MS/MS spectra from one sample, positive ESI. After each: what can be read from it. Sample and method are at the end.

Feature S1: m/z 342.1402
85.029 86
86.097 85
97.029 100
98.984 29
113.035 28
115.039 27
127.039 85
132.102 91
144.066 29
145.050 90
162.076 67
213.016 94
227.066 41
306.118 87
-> The ion is C12H24NO10+. Eluted at 0.7 min.
Peak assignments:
- m/z 85.029 C4H5O2+
- m/z 97.029 C5H5O2+
- m/z 115.039 C5H7O3+
- m/z 127.039 C6H7O3+
- m/z 145.050 C6H9O4+
- m/z 162.076 C6H12NO4+
- m/z 306.118 C12H20NO8+ (2 H2O lost)

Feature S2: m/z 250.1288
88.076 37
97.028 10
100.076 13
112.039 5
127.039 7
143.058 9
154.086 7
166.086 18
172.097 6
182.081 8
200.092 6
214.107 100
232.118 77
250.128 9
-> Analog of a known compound (CC(O)CNC(C=O)C(O)C(O)C(O)CO); mass difference +12.0000, +C. So [M+H]+ of C10H19NO6. Treat the relationship as a lead only. Eluted at 0.6 min.
Peak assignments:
- m/z 88.076 C4H10NO+
- m/z 97.028 C5H5O2+
- m/z 100.076 C5H10NO+
- m/z 127.039 C6H7O3+
- m/z 154.086 C8H12NO2+ (C2H8O4 lost)
- m/z 166.086 C9H12NO2+ (CH8O4 lost)
- m/z 172.097 C8H14NO3+ (C2H6O3 lost)
- m/z 214.107 C10H16NO4+ (2 H2O lost)
- m/z 232.118 C10H18NO5+ (H2O lost)
- m/z 250.128 precursor

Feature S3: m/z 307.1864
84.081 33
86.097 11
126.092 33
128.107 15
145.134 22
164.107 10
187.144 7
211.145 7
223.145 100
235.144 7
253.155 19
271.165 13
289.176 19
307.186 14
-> Likely formula C13H26N2O6 ([M+H]+, ion C13H27N2O6+). Eluted at 0.7 min.
Candidates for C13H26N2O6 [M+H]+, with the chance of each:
- 18% CC(=O)NCCCCCNCC(=O)C(O)C(O)C(O)CO (in silico)
- 3% CC(=O)NCCCCCNCC1(O)OC(CO)C(O)C1O (in silico)
- 79% none of these
Peak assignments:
- m/z 84.081 C5H10N+
- m/z 86.097 C5H12N+
- m/z 126.092 C7H12NO+
- m/z 128.107 C7H14NO+
- m/z 145.134 C7H17N2O+
- m/z 164.107 C10H14NO+
- m/z 187.144 C9H19N2O2+
- m/z 211.145 C11H19N2O2+ (C2H8O4 lost)
- m/z 223.145 C12H19N2O2+ (CH8O4 lost)
- m/z 235.144 C13H19N2O2+ (H8O4 lost)
- m/z 253.155 C13H21N2O3+ (3 H2O lost)
- m/z 271.165 C13H23N2O4+ (2 H2O lost)
- m/z 289.176 C13H25N2O5+ (H2O lost)
- m/z 307.186 precursor

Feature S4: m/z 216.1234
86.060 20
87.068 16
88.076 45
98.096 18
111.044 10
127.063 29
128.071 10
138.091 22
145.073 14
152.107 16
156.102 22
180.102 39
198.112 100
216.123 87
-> The ion is C10H18NO4+. Eluted at 0.6 min.
Peak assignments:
- m/z 86.060 C4H8NO+
- m/z 88.076 C4H10NO+
- m/z 98.096 C6H12N+
- m/z 111.044 C6H7O2+
- m/z 128.071 C6H10NO2+ (C4H8O2 lost)
- m/z 138.091 C8H12NO+ (C2H6O3 lost)
- m/z 152.107 C9H14NO+ (CH2O2 + H2O lost)
- m/z 156.102 C8H14NO2+ (C2H4O2 lost)
- m/z 180.102 C10H14NO2+ (2 H2O lost)
- m/z 198.112 C10H16NO3+ (H2O lost)
- m/z 216.123 precursor

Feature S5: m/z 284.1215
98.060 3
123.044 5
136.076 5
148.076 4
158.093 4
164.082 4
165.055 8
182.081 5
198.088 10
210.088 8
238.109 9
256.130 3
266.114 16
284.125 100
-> No annotation. Eluted at 0.8 min.

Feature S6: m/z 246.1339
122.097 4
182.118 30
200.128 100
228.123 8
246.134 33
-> Likely formula C11H19NO5 ([M+H]+, ion C11H20NO5+). Eluted at 0.8 min.
Peak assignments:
- m/z 122.097 C8H12N+
- m/z 182.118 C10H16NO2+ (CH2O2 + H2O lost)
- m/z 200.128 C10H18NO3+ (CH2O2 lost)
- m/z 228.123 C11H18NO4+ (H2O lost)
- m/z 246.134 precursor

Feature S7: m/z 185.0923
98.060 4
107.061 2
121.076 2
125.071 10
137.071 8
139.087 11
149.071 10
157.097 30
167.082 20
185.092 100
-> The ion is C8H13N2O3+. Eluted at 0.7 min.
Peak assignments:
- m/z 98.060 C5H8NO+ (C3H5NO2 lost)
- m/z 107.061 C6H7N2+ (C2H6O3 lost)
- m/z 121.076 C7H9N2+ (CH2O2 + H2O lost)
- m/z 125.071 C6H9N2O+ (C2H4O2 lost)
- m/z 137.071 C7H9N2O+ (CH4O2 lost)
- m/z 139.087 C7H11N2O+ (CH2O2 lost)
- m/z 149.071 C8H9N2O+ (2 H2O lost)
- m/z 157.097 C7H13N2O2+ (CO lost)
- m/z 167.082 C8H11N2O2+ (H2O lost)
- m/z 185.092 precursor

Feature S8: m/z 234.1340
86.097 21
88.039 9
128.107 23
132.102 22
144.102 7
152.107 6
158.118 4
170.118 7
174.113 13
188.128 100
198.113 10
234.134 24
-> Level 3: related to the [M+H]+ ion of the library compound, CC(C)CC(NCC(O)C(O)CO)C(=O)O, with -H2 (-2.0157 Da). So [M+H]+ of C10H19NO5. Treat the relationship as a lead only. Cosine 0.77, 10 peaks. Eluted at 0.7 min.
Peak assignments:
- m/z 86.097 C5H12N+
- m/z 88.039 C3H6NO2+
- m/z 132.102 C6H14NO2+
- m/z 144.102 C7H14NO2+ (C3H6O3 lost)
- m/z 152.107 C9H14NO+ (CH6O4 lost)
- m/z 170.118 C9H16NO2+ (CH2O2 + H2O lost)
- m/z 188.128 C9H18NO3+ (CH2O2 lost)
- m/z 198.113 C10H16NO3+ (2 H2O lost)
- m/z 234.134 precursor

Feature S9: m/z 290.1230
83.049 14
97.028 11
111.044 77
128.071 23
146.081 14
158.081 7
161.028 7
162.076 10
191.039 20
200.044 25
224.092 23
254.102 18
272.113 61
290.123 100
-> The ion is C12H20NO7+. Eluted at 0.6 min.
Peak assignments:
- m/z 83.049 C5H7O+
- m/z 97.028 C5H5O2+
- m/z 111.044 C6H7O2+
- m/z 128.071 C6H10NO2+
- m/z 146.081 C6H12NO3+
- m/z 158.081 C7H12NO3+
- m/z 162.076 C6H12NO4+
- m/z 224.092 C11H14NO4+ (CH6O3 lost)
- m/z 254.102 C12H16NO5+ (2 H2O lost)
- m/z 272.113 C12H18NO6+ (H2O lost)
- m/z 290.123 precursor

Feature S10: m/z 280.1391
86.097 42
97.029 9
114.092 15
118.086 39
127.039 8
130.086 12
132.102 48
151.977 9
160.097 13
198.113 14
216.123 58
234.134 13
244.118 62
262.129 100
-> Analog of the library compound (CC(C)(C)C(N)C(=O)OCC(=O)C(O)C(O)C(O)CO); mass difference -14.0157, -CH2. Ion C11H22NO7+, neutral C11H21NO7. Treat the relationship as a lead only. Eluted at 0.7 min.
Peak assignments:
- m/z 86.097 C5H12N+
- m/z 97.029 C5H5O2+
- m/z 114.092 C6H12NO+
- m/z 118.086 C5H12NO2+
- m/z 130.086 C6H12NO2+
- m/z 132.102 C6H14NO2+
- m/z 198.113 C10H16NO3+ (CH6O4 lost)
- m/z 216.123 C10H18NO4+ (CH2O2 + H2O lost)
- m/z 234.134 C10H20NO5+ (CH2O2 lost)
- m/z 244.118 C11H18NO5+ (2 H2O lost)
- m/z 262.129 C11H20NO6+ (H2O lost)

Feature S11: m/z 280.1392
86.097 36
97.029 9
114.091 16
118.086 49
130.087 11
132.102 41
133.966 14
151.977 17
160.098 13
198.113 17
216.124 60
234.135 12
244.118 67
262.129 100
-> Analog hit: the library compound | CC(C)(C)C(N)C(=O)OCC(=O)C(O)C(O)C(O)CO | [M+H]+ | delta -14.0157 | -CH2. That gives C11H21NO7 ([M+H]+). The link is tentative. Eluted at 0.8 min.
Peak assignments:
- m/z 86.097 C5H12N+
- m/z 97.029 C5H5O2+
- m/z 114.091 C6H12NO+
- m/z 118.086 C5H12NO2+
- m/z 130.087 C6H12NO2+
- m/z 132.102 C6H14NO2+
- m/z 198.113 C10H16NO3+ (CH6O4 lost)
- m/z 216.124 C10H18NO4+ (CH2O2 + H2O lost)
- m/z 234.135 C10H20NO5+ (CH2O2 lost)
- m/z 244.118 C11H18NO5+ (2 H2O lost)
- m/z 262.129 C11H20NO6+ (H2O lost)

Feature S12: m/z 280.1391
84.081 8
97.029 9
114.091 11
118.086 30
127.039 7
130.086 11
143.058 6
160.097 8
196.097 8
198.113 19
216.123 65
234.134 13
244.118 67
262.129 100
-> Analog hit: a known compound | CC(C)CC(NC(C=O)C(O)C(O)C(O)CO)C(=O)O | [M+H]+ | delta -14.0157 | -CH2. That gives C11H21NO7 ([M+H]+). Likely change: one CH2 fewer (demethylated form or lower homolog). The formula is firmer than the structure. Eluted at 0.6 min.
Peak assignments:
- m/z 97.029 C5H5O2+
- m/z 114.091 C6H12NO+
- m/z 118.086 C5H12NO2+
- m/z 127.039 C6H7O3+
- m/z 160.097 C7H14NO3+
- m/z 196.097 C10H14NO3+ (CH8O4 lost)
- m/z 198.113 C10H16NO3+ (CH6O4 lost)
- m/z 216.123 C10H18NO4+ (CH2O2 + H2O lost)
- m/z 234.134 C10H20NO5+ (CH2O2 lost)
- m/z 244.118 C11H18NO5+ (2 H2O lost)
- m/z 262.129 C11H20NO6+ (H2O lost)

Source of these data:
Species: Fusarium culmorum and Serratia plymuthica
MS platform: Q-Exactive
Preparation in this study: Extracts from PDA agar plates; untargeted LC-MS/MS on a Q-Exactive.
Treatment: co-culture interaction zone
Medium: PDA agar
Project: Fusarium - Serratia Interaction
Tags: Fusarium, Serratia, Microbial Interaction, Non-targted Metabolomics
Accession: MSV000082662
